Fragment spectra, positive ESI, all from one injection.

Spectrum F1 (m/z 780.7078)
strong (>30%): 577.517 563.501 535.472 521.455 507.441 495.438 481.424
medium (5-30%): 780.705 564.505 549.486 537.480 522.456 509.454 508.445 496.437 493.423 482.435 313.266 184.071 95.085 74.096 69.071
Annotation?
Level 3: TG 45:1 | C48H90O6 | [M+NH4]+.
Assigned peaks: 74.096 C4H12N+; 95.085 C7H11+; 481.424 C30H57O4+; 493.423 C31H57O4+; 495.438 C31H59O4+; 507.441 C32H59O4+; 509.454 C32H61O4+; 521.455 C33H61O4+; 535.472 C34H63O4+; 549.486 C35H65O4+; 563.501 C36H67O4+; 577.517 C37H69O4+; 780.705 precursor

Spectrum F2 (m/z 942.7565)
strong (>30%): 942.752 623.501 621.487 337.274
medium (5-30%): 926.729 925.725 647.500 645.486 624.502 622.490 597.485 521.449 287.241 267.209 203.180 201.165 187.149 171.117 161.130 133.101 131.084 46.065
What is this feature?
Ion formula C61H100NO6+; adduct and structure open. Class: Glycerolipids.
Assigned peaks: 133.101 C10H13+; 171.117 C13H15+; 203.180 C15H23+; 337.274 C21H37O3+; 597.485 C39H65O4+; 621.487 C41H65O4+; 623.501 C41H67O4+; 645.486 C43H65O4+; 925.725 C61H97O6+; 942.752 precursor

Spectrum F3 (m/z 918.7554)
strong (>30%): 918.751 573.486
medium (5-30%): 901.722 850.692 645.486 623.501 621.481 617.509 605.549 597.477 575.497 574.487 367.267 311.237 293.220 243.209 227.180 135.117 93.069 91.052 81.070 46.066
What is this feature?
Ion formula C59H100NO6+; adduct and structure open. Class: Glycerolipids.
Assigned peaks: 81.070 C6H9+; 93.069 C7H9+; 135.117 C10H15+; 227.180 C17H23+; 311.237 C22H31O+; 573.486 C37H65O4+; 605.549 C39H73O4+; 623.501 C41H67O4+; 645.486 C43H65O4+; 850.692 C54H92NO6+; 918.751 precursor

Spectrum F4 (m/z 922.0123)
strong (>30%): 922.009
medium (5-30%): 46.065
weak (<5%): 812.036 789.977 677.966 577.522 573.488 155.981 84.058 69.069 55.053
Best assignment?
Unassigned.

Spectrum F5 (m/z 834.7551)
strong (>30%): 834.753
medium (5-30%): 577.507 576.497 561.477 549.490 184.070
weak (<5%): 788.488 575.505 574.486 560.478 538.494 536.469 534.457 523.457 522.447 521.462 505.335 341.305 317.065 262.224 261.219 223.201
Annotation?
Level 4: C52H100NO6+.
Assigned peaks: 341.305 C21H41O3+; 560.478 C36H64O4+•; 575.505 C37H67O4+; 576.497 C36H66NO4+; 577.507 C36H67NO4+•; 834.753 precursor

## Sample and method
Organism or sample type: Homo sapiens
Acquired on: 6545 Q-TOF LC/MS
This injection: dose: 50 uL injection
Dataset: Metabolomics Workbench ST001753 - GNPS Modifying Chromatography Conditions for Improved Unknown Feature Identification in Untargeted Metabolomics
